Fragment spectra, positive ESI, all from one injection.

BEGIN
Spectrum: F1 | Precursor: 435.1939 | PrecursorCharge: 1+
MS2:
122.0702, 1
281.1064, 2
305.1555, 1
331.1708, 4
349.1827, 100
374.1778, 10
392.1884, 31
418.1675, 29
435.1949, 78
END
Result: The ion is best explained as C22H31N2O5S+. RT 5.4 min.
Peaks: m/z 349.1827 C20H29O3S+ loss of C2H2N2O2; m/z 374.1778 C21H28NO3S+ loss of CH3NO2; m/z 392.1884 C21H30NO4S+ loss of HNCO; m/z 418.1675 C22H28NO5S+ loss of NH3; m/z 435.1949 C22H31N2O5S+ (precursor)

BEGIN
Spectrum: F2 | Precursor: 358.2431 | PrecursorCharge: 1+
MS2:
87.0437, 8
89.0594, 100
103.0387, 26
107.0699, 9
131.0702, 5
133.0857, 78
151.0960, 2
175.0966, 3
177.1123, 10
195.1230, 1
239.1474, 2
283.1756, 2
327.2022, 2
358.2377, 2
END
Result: Ion C15H36NO8+, likely [M+NH4]+ of C15H32O8; structure open. Likely class: Organooxygen compounds. Confidence 0.96. RT 4.5 min.
Peaks: m/z 87.0437 C4H7O2+; m/z 89.0594 C4H9O2+; m/z 103.0387 C4H7O3+; m/z 107.0699 C4H11O3+; m/z 131.0702 C6H11O3+; m/z 133.0857 C6H13O3+; m/z 177.1123 C8H17O4+
Ranked candidates for C15H32O8 [M+NH4]+: COCCOCCOCCOCCOCCOCCOCCO: 0.30; OCCCOCCOCCOCCOCCOCCOCCO: 0.19; CC(O)COCCOCCOCCOCCOCCOCCO: 0.17; CC(CO)OCCOCCOCCOCCOCCOCCO (in silico): 0.03; none of these: 0.31

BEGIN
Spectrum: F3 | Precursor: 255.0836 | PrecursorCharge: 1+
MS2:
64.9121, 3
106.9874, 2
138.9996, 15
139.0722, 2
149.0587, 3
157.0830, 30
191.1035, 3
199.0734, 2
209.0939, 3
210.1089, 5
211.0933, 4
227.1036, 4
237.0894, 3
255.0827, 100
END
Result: Ion C10H16NaO6+, likely [M+Na]+ of C10H16O6; structure open. Confidence 0.94. RT 4.2 min.
Peaks: m/z 138.9996 C4H4NaO4+; m/z 139.0722 C6H12NaO2+; m/z 149.0587 C9H9O2+; m/z 157.0830 C6H14NaO3+ loss of C4H2O3; m/z 211.0933 C9H16NaO4+ loss of CO2; m/z 255.0827 C10H16NaO6+ (precursor)

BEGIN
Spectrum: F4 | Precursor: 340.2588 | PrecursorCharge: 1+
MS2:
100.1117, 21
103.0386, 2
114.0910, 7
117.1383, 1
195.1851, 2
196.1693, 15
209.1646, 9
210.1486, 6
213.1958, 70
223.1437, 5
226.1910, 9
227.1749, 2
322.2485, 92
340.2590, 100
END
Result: Ion C18H34N3O3+, likely [M+H]+ of C18H33N3O3; structure open. Confidence 0.91. RT 5.7 min.
Peaks: m/z 100.1117 C6H14N+; m/z 114.0910 C6H12NO+; m/z 196.1693 C12H22NO+; m/z 209.1646 C12H21N2O+; m/z 210.1486 C12H20NO2+; m/z 213.1958 C12H25N2O+; m/z 223.1437 C12H19N2O2+; m/z 226.1910 C12H24N3O+; m/z 322.2485 C18H32N3O2+ loss of H2O; m/z 340.2590 C18H34N3O3+ (precursor)
Ranked candidates for C18H33N3O3 [M+H]+: O=C1CCCCCNC(=O)CCCCC(=O)NCCCCCCN1 (in silico): 0.17; O=C1CCCCCNC(=O)CCCCCNC(=O)CCCCCN1: 0.12; none of these: 0.71

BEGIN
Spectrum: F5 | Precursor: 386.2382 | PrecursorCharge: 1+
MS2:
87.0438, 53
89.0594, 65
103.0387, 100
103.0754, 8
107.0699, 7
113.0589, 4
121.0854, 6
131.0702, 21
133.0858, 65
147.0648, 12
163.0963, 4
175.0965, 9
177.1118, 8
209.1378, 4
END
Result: Ion C16H36NO9+, likely [M+NH4]+ of C16H32O9; structure open. Confidence 0.98. RT 4.6 min.
Peaks: m/z 87.0438 C4H7O2+; m/z 89.0594 C4H9O2+; m/z 103.0387 C4H7O3+; m/z 103.0754 C5H11O2+; m/z 107.0699 C4H11O3+; m/z 121.0854 C5H13O3+; m/z 131.0702 C6H11O3+; m/z 133.0858 C6H13O3+; m/z 147.0648 C6H11O4+; m/z 163.0963 C7H15O4+; m/z 175.0965 C8H15O4+; m/z 177.1118 C8H17O4+
Ranked candidates for C16H32O9 [M+NH4]+: CCOC(=O)COCCOCCOCCOCCOCCOCCO: 0.47; COC(=O)CCOCCOCCOCCOCCOCCOCCO: 0.04; OCCOCCOCCOC=COCCOCCOCCOCCO (in silico): 0.03; none of these: 0.46

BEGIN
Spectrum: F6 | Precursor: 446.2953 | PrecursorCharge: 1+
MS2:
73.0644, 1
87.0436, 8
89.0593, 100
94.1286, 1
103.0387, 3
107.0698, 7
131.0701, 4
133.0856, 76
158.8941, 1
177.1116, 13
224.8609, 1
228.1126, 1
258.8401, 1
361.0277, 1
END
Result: Ion C19H44NO10+, likely [M+NH4]+ of C19H40O10; structure open. Confidence 0.97. RT 5.5 min.
Peaks: m/z 87.0436 C4H7O2+; m/z 89.0593 C4H9O2+; m/z 107.0698 C4H11O3+; m/z 133.0856 C6H13O3+; m/z 177.1116 C8H17O4+
Ranked candidates for C19H40O10 [M+NH4]+: CC(O)COCCOCCOCCOCCOCCOCCOCCOCCO: 0.27; CC(CO)OCCOCCOCCOCCOCCOCCOCCOCCO (in silico): 0.09; nonaethylene glycol monomethyl ether, COCCOCCOCCOCCOCCOCCOCCOCCOCCO: 0.07; OCCCOCCOCCOCCOCCOCCOCCOCCOCCO (in silico): 0.04; none of these: 0.53

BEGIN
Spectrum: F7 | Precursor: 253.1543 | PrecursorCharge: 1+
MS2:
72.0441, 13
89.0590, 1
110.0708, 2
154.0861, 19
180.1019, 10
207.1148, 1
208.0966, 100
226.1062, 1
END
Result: Ion C13H21N2O3+, likely [M+H]+ of C13H20N2O3; structure open. Confidence 0.76. RT 3.7 min.
Peaks: m/z 72.0441 C3H6NO+; m/z 154.0861 C8H12NO2+ loss of C5H9NO; m/z 180.1019 C10H14NO2+ loss of C3H7NO; m/z 208.0966 C11H14NO3+ loss of C2H7N
Ranked candidates for C13H20N2O3 [M+H]+: COc1ccc(OC(=O)N(C)C)c(CN(C)C)c1: 0.06; COc1ccc(CN(C)C)c(OC(=O)N(C)C)c1: 0.04; none of these: 0.90

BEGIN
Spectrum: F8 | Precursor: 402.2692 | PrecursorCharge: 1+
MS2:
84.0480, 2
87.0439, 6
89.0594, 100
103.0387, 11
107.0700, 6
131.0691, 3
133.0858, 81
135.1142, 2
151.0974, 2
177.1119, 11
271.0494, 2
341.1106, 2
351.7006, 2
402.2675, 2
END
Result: Ion C17H40NO9+, likely [M+NH4]+ of C17H36O9; structure open. Likely class: Organooxygen compounds. Confidence 0.99. RT 5.0 min.
Peaks: m/z 87.0439 C4H7O2+; m/z 89.0594 C4H9O2+; m/z 103.0387 C4H7O3+; m/z 107.0700 C4H11O3+; m/z 133.0858 C6H13O3+; m/z 177.1119 C8H17O4+; m/z 402.2675 C17H40NO9+ (precursor)
Ranked candidates for C17H36O9 [M+NH4]+: COCCOCCOCCOCCOCCOCCOCCOCCO: 0.23; OCCOCCOCCOCCCOCCOCCOCCOCCO (in silico): 0.06; OCCOCCOCCCOCCOCCOCCOCCOCCO (in silico): 0.03; none of these: 0.68

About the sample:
Source given for the study: environmental samples
Acquired on: Q Exactive
Study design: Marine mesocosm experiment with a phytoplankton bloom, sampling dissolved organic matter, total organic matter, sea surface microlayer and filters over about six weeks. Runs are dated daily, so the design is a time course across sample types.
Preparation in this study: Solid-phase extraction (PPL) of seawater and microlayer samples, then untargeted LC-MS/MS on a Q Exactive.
Material: sea surface microlayer
Setting: seaspray mesocosm
Extract: solid-phase extraction (PPL)
Study: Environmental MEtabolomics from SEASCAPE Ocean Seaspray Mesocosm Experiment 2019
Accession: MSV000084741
